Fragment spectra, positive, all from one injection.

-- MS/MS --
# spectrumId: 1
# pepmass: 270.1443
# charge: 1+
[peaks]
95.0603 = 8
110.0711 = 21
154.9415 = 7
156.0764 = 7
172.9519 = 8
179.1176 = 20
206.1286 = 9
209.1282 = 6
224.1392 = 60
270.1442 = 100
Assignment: Ion C12H20N3O4+, likely [M+H]+ of C12H19N3O4; structure open. Estimated probability 0.97. RT = 0.3 min.
Structure candidates for C12H19N3O4 [M+H]+, most likely first: O=C(CCCCCO)NC(Cc1cnc[nH]1)C(=O)O (in silico), p=0.07 | NC(Cc1cn(CCCCCC(=O)O)cn1)C(=O)O (in silico), p=0.06 | something else, p=0.87
Peak assignments: 270.1442: C12H20N3O4+ precursor | 224.1392: C11H18N3O2+ | 209.1282: C11H17N2O2+ | 206.1286: C11H16N3O+ | 179.1176: C10H15N2O+ | 156.0764: C6H10N3O2+ | 110.0711: C5H8N3+ | 95.0603: C5H7N2+

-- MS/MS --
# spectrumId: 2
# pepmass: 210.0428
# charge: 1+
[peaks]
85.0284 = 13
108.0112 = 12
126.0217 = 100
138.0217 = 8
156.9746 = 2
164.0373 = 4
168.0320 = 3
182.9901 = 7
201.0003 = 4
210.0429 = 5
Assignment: Ion C6H12NO5S+, likely [M+H]+ of C6H11NO5S; structure open. Estimated probability 0.85. RT = 0.3 min.
Peak assignments: 210.0429: C6H12NO5S+ precursor | 138.0217: C3H8NO3S+ | 126.0217: C2H8NO3S+ | 108.0112: C2H6NO2S+ | 85.0284: C4H5O2+

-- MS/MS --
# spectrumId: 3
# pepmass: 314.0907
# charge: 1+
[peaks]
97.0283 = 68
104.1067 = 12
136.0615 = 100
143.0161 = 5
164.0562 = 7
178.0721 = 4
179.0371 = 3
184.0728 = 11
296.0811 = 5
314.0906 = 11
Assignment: Tentative: 5'-Deoxy-5'-(methylsulfinyl)adenosine (C11H15N5O4S, [M+H]+), CS(=O)CC1OC(n2cnc3c(N)ncnc32)C(O)C1O, or a close isomer. RT = 0.4 min.
Peak assignments: 314.0906: C11H16N5O4S+ precursor | 178.0721: C7H8N5O+ | 164.0562: C6H6N5O+ | 143.0161: C6H7O2S+ | 136.0615: C5H6N5+ | 97.0283: C5H5O2+

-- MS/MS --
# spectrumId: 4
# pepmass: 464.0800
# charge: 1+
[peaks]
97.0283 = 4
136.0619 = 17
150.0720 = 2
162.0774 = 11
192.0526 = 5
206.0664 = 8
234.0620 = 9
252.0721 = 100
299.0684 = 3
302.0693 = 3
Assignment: Putatively 2-[[9-[(2S,3S,4R,5R)-3,4-dihydroxy-5-(phosphonooxymethyl)oxolan-2-yl]purin-6-yl]amino]butanedioic acid (C14H18N5O11P, [M+H]+): O=C(O)CC(Nc1ncnc2c1ncn2C1OC(COP(=O)(O)O)C(O)C1O)C(=O)O. RT = 0.4 min.
Peak assignments: 234.0620: C9H8N5O3+ | 192.0526: C5H11N3O3P+ | 162.0774: C7H8N5+ | 136.0619: C5H6N5+ protonated adenine | 97.0283: C5H5O2+

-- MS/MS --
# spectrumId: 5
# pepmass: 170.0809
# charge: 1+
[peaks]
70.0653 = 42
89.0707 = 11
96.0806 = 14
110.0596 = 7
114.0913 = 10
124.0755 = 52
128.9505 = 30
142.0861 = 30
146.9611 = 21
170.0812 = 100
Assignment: Tentative composition C8H12NO3+. Estimated probability 0.71. RT = 0.6 min.
Peak assignments: 170.0812: C8H12NO3+ precursor | 142.0861: C7H12NO2+ | 124.0755: C7H10NO+ | 114.0913: C6H12NO+ | 110.0596: C6H8NO+ | 96.0806: C6H10N+ | 70.0653: C4H8N+

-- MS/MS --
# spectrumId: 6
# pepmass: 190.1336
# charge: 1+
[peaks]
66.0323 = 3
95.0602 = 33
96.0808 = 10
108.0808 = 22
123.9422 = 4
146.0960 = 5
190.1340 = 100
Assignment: Ion C11H16N3+, likely [M+H]+ of C11H15N3; structure open. Estimated probability 0.96. RT = 1.0 min.
Structure candidates for C11H15N3 [M+H]+, most likely first: 5-[2-(2,5-dimethylpyrrol-1-yl)ethyl]-1H-imidazole, Cc1ccc(C)n1CCc1cnc[nH]1, p=0.43 | something else, p=0.57
Peak assignments: 190.1340: C11H16N3+ precursor | 146.0960: C10H12N+ | 108.0808: C7H10N+ | 96.0808: C6H10N+ | 95.0602: C5H7N2+

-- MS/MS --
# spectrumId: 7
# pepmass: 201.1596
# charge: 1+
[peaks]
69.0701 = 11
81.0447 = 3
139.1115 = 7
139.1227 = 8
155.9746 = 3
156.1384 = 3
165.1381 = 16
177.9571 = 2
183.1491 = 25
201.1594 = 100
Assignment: Ion C10H21N2O2+, likely [M+H]+ of C10H20N2O2; structure open. Estimated probability 0.85. RT = 2.3 min.
Peak assignments: 201.1594: C10H21N2O2+ precursor | 183.1491: C10H19N2O+ | 165.1381: C10H17N2+ | 156.1384: C9H18NO+ | 139.1227: C8H15N2+ | 139.1115: C9H15O+ | 81.0447: C4H5N2+ | 69.0701: C5H9+

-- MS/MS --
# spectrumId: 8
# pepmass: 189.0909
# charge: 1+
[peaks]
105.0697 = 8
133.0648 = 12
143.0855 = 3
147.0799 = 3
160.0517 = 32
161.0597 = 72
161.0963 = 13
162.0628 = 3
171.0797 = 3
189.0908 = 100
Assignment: Ion formula C12H13O2+; adduct and structure open. Estimated probability 1.00. RT = 2.6 min.
Peak assignments: 189.0908: C12H13O2+ precursor | 171.0797: C12H11O+ | 161.0963: C11H13O+ | 161.0597: C10H9O2+ | 160.0517: C10H8O2+• | 143.0855: C11H11+ | 133.0648: C9H9O+ | 105.0697: C8H9+

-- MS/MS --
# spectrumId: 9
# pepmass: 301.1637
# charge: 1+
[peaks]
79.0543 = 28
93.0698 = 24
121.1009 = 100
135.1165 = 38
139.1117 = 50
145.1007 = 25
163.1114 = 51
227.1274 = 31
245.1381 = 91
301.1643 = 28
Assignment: Ion formula C15H25O6+; adduct and structure open. Estimated probability 0.99. RT = 3.2 min.
Peak assignments: 301.1643: C15H25O6+ precursor | 245.1381: C12H21O5+ | 227.1274: C12H19O4+ | 163.1114: C11H15O+ | 145.1007: C11H13+ | 139.1117: C9H15O+ | 135.1165: C10H15+ | 121.1009: C9H13+ | 93.0698: C7H9+ | 79.0543: C6H7+

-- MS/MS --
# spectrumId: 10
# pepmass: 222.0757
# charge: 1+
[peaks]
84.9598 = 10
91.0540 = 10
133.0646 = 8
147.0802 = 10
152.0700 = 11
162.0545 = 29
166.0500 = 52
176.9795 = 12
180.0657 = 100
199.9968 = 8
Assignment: Tentative composition C11H12NO4+. Estimated probability 0.85. RT = 3.3 min.
Peak assignments: 180.0657: C9H10NO3+ | 166.0500: C8H8NO3+ | 162.0545: C9H8NO2+ | 152.0700: C8H10NO2+ | 147.0802: C10H11O+ | 133.0646: C9H9O+ | 91.0540: C7H7+

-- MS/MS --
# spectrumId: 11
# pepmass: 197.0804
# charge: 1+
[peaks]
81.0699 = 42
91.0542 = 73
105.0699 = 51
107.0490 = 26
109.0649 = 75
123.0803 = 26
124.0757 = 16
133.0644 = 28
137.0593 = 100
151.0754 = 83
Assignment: Ion C10H13O4+, likely [M+H]+ of C10H12O4; structure open. Estimated probability 0.89. RT = 3.3 min.
Peak assignments: 151.0754: C9H11O2+ | 137.0593: C8H9O2+ | 133.0644: C9H9O+ | 123.0803: C8H11O+ | 109.0649: C7H9O+ | 107.0490: C7H7O+ | 105.0699: C8H9+ | 91.0542: C7H7+ | 81.0699: C6H9+

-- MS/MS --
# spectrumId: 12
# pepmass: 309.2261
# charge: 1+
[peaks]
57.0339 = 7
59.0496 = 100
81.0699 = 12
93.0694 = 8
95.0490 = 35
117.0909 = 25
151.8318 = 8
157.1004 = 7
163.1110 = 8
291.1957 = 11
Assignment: Ion C15H33O6+, likely [M+H]+ of C15H32O6; structure open. Estimated probability 0.91. RT = 3.4 min.
Structure candidates for C15H32O6 [M+H]+, most likely first: PPG (5), CC(O)COC(C)COC(C)COC(C)COC(C)CO, p=0.28 | CC(O)COCC(C)OC(C)COCC(C)OC(C)CO, p=0.08 | CC(O)COC(C)COCC(C)OCC(C)OCC(C)O, p=0.04 | OCCCOCCCOCCCOCCCOCCCO, p=0.03 | something else, p=0.57
Peak assignments: 163.1110: C11H15O+ | 157.1004: C12H13+ | 117.0909: C6H13O2+ | 95.0490: C6H7O+ | 93.0694: C7H9+ | 81.0699: C6H9+ | 59.0496: C3H7O+ | 57.0339: C3H5O+

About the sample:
Source: Mus musculus
Acquired on: Q Exactive
Preparation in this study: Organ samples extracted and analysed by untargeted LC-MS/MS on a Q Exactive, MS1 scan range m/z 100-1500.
This injection: material: heart; sex: female
Data set: ABX 3D Mouse Plates 22-28
